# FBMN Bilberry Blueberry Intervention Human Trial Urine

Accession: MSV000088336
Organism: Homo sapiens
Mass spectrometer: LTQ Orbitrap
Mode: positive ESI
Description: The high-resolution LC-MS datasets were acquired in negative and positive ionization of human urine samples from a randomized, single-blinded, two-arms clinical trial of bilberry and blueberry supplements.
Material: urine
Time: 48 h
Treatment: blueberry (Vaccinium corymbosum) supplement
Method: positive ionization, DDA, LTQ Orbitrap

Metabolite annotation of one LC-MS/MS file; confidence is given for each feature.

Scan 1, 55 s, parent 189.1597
# TOP
130.0859 [C6H12NO2+ (C3H9N lost)]
# MID
60.0804 [C3H10N+ (C6H11NO2 lost)], 84.0804 [C5H10N+ (C4H11NO2 lost)]
# LOW
70.1039
Result: The ion is C9H21N2O2+.

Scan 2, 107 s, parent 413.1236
# TOP
136.0615 [C5H6N5+], 224.0374 [C10H10NO3S+ (C5H11N5O3 lost)], 242.0477 [C10H12NO4S+ (C5H9N5O2 lost)]
# HIGH
200.0373 [C8H10NO3S+], 260.0587, 278.0691
# MID
130.0498 [C5H8NO3+], 158.0270 [C6H8NO2S+], 194.7992, 200.2413, 218.0478 [C8H12NO4S+ (C7H9N5O2 lost)], 341.1481, 343.0375
# LOW
120.0885, 172.0436, 194.9005, 194.9512, 194.9881, 195.0399, 270.2088, 348.9609, 352.9354
Result: C15H21N6O6S+; most likely C15H20N6O6S as [M+H]+. No structure assigned.
Structure candidates for C15H20N6O6S [M+H]+, most likely first: CC(=O)NC(CSCC1OC(n2cnc3c(N)ncnc32)C(O)C1O)C(=O)O (in silico): 0.19; not listed: 0.81

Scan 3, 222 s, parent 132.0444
# TOP
104.0492 [C7H6N+ (CO lost)]
# MID
70.0830, 70.0864, 70.0997, 70.9210, 117.0571, 120.0972
# LOW
68.0257, 70.0788, 86.0961, 92.0255, 94.8925, 95.9617
Result: The ion is C8H6NO+.

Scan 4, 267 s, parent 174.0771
# TOP
134.0459 [C5H4N5+ (C3H4 lost)], 147.0663 [C7H7N4+ (HCN lost)]
# MID
119.0348 [C5H3N4+ (C3H5N lost)], 120.0553 [C6H6N3+ (C2H2N2 lost)], 133.0505 [C6H5N4+ (C2H3N lost)], 137.0455, 148.0611 [C6H6N5+ (C2H2 lost)], 157.0505 [C8H5N4+ (NH3 lost)]
# LOW
70.0919, 70.9210, 94.0396, 106.0399 [C5H4N3+ (C3H4N2 lost)], 121.0509, 132.0560, 143.0298, 146.0459
Result: C8H8N5+; most likely C8H7N5 as [M+H]+. No structure assigned.

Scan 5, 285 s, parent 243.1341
# TOP
226.1070 [C11H16NO4+ (NH3 lost)]
# MID
101.0706 [C4H9N2O+ (C7H10O3 lost)], 129.0656 [C5H9N2O2+ (C6H10O2 lost)], 130.0495 [C5H8NO3+ (C6H11NO lost)], 147.0760 [C5H11N2O3+ (C6H8O lost)], 198.1122 [C10H16NO3+ (CH3NO lost)], 225.1227 [C11H17N2O3+ (H2O lost)]
# LOW
84.0441 [C4H6NO+ (C7H13NO3 lost)], 114.0910, 197.1275
Result: C11H19N2O4+; most likely C11H18N2O4 as [M+H]+. No structure assigned.

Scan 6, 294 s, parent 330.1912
# TOP
151.0751 [C9H11O2+ (C7H17NO4 lost)], 253.1068 [C13H17O5+ (C3H11NO lost)]
# HIGH
123.0801 [C8H11O+], 169.0856 [C9H13O3+ (C7H15NO3 lost)]
# MID
105.0696 [C8H9+], 133.0644 [C9H9O+ (C7H19NO5 lost)]
# LOW
95.0853, 144.1014, 190.9890, 190.9996, 225.1118 [C12H17O4+ (C4H11NO2 lost)], 233.1149, 234.1181, 271.1174 [C13H19O6+ (C3H9N lost)]
Result: The ion is C16H28NO6+. Likely class: Fatty Acyls.

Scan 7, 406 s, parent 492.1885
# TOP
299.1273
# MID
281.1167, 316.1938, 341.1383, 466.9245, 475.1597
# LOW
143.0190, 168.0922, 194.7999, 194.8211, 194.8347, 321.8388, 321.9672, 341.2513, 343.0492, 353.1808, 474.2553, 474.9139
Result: No confident match or formula.

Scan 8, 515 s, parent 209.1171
# TOP
153.0543 [C8H9O3+ (C4H8 lost)]
# HIGH
139.0387 [C7H7O3+ (C5H10 lost)]
# MID
135.0437 [C8H7O2+ (C4H10O lost)]
# LOW
191.1063
Result: The ion is C12H17O3+.
